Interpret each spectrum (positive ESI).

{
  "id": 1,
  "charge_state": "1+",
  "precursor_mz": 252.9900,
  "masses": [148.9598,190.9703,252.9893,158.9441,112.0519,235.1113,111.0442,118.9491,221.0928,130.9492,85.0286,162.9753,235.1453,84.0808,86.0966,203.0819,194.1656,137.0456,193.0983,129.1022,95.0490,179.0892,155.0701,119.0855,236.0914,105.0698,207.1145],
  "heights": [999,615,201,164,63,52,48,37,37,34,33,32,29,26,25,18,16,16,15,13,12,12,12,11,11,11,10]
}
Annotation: Unknown. Retention time: 2.1 min.

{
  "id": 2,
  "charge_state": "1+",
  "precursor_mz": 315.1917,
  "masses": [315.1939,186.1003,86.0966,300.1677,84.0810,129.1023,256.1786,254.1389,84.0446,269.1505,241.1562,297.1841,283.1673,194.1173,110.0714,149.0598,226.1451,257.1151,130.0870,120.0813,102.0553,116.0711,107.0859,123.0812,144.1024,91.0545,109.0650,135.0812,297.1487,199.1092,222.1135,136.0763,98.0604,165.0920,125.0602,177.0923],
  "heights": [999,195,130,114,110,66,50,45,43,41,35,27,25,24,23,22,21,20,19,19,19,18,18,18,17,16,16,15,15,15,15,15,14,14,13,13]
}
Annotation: No annotation. Retention time: 3.2 min.

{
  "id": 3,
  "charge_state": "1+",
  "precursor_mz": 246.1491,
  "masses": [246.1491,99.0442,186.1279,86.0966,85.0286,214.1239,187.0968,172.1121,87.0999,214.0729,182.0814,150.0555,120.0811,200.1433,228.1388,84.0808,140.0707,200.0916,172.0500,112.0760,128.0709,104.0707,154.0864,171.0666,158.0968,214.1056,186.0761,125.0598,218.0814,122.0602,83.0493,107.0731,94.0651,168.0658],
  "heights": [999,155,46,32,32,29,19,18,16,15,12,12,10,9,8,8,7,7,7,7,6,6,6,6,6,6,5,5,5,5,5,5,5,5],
  "assignment": ["C15H20NO2+ (precursor)","C5H7O2+ loss of C10H13N","C13H16N+ loss of C2H4O2","C5H12N+ loss of C10H8O2","C4H5O2+ loss of C11H15N","","","C12H14N+ loss of C3H6O2","","","","C8H8NO2+ loss of C7H12","C8H10N+ loss of C7H10O2","C14H18N+ loss of CH2O2","C15H18NO+ loss of H2O","C5H10N+ loss of C10H10O2","C7H10NO2+ loss of C8H10","","","C6H10NO+ loss of C9H10O","C6H10NO2+ loss of C9H10","C4H10NO2+ loss of C11H10","C8H12NO2+ loss of C7H8","","","","","","","","","","",""]
}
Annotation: Ion formula C15H20NO2+; adduct and structure open. (p = 0.99). Retention time: 3.3 min.

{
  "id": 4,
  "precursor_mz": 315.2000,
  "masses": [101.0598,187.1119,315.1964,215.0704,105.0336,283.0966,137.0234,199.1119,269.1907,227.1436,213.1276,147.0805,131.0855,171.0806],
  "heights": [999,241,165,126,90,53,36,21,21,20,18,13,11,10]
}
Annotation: No annotation. Retention time: 10.2 min.

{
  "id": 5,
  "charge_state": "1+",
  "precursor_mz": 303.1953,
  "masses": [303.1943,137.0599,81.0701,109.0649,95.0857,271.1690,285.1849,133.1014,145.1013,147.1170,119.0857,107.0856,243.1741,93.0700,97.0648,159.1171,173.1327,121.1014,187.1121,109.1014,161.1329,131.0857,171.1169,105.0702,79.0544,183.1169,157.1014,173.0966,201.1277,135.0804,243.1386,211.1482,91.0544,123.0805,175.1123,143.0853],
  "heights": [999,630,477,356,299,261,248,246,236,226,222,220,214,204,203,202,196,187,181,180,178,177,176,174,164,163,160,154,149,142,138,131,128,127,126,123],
  "assignment": ["C19H27O3+ (precursor)","C8H9O2+ loss of C11H18O","C6H9+","C7H9O+ loss of C12H18O2","C7H11+","C18H23O2+ loss of CH4O","C19H25O2+ loss of H2O","C10H13+ loss of C9H14O3","C11H13+ loss of C8H14O3","C11H15+ loss of C8H12O3","C9H11+ loss of C10H16O3","C8H11+ loss of C11H16O3","C17H23O+ loss of C2H4O2","C7H9+","C6H9O+","C12H15+ loss of C7H12O3","C13H17+ loss of C6H10O3","C9H13+ loss of C10H14O3","C13H15O+ loss of C6H12O2","C8H13+ loss of C11H14O3","C12H17+ loss of C7H10O3","C10H11+ loss of C9H16O3","C13H15+ loss of C6H12O3","C8H9+ loss of C11H18O3","C6H7+","C14H15+ loss of C5H12O3","C12H13+ loss of C7H14O3","C12H13O+ loss of C7H14O2","C14H17O+ loss of C5H10O2","C9H11O+ loss of C10H16O2","C16H19O2+ loss of C3H8O","C16H19+ loss of C3H8O3","C7H7+","C8H11O+ loss of C11H16O2","C12H15O+ loss of C7H12O2","C11H11+ loss of C8H16O3"]
}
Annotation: Ion formula C19H27O3+; adduct and structure open. Likely class: Steroids and steroid derivatives. (p = 1.00). Retention time: 10.3 min.

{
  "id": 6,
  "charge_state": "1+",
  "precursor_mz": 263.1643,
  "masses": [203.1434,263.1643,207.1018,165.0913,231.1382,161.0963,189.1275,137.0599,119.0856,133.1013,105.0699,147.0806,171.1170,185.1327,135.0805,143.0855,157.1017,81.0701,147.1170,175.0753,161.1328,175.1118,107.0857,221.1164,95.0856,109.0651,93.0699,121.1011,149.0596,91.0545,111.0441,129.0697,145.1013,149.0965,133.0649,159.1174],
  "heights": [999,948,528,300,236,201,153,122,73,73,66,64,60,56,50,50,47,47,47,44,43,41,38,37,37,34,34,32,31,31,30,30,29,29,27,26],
  "assignment": ["C14H19O+ loss of C2H4O2","C16H23O3+ (precursor)","C12H15O3+ loss of C4H8","C10H13O2+ loss of C6H10O","C15H19O2+ loss of CH4O","C11H13O+ loss of C5H10O2","C13H17O+ loss of C3H6O2","C8H9O2+ loss of C8H14O","C9H11+ loss of C7H12O3","C10H13+ loss of C6H10O3","C8H9+ loss of C8H14O3","C10H11O+ loss of C6H12O2","C13H15+ loss of C3H8O3","C14H17+ loss of C2H6O3","C9H11O+ loss of C7H12O2","C11H11+ loss of C5H12O3","C12H13+ loss of C4H10O3","C6H9+ loss of C10H14O3","C11H15+ loss of C5H8O3","C11H11O2+ loss of C5H12O","C12H17+ loss of C4H6O3","C12H15O+ loss of C4H8O2","","","","","","","","","","","","","",""]
}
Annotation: Ion formula C16H23O3+; adduct and structure open. (p = 1.00). Retention time: 10.5 min.

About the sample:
Source given for the study: environmental samples
Mass spectrometer: Q Exactive
Preparation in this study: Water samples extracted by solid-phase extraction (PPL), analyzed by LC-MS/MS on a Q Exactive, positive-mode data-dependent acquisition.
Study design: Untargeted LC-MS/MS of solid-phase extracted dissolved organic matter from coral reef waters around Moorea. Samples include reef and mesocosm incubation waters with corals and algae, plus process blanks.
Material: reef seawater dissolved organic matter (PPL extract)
Setting: coral reef, Moorea
Extract: solid-phase extraction (PPL)
Study: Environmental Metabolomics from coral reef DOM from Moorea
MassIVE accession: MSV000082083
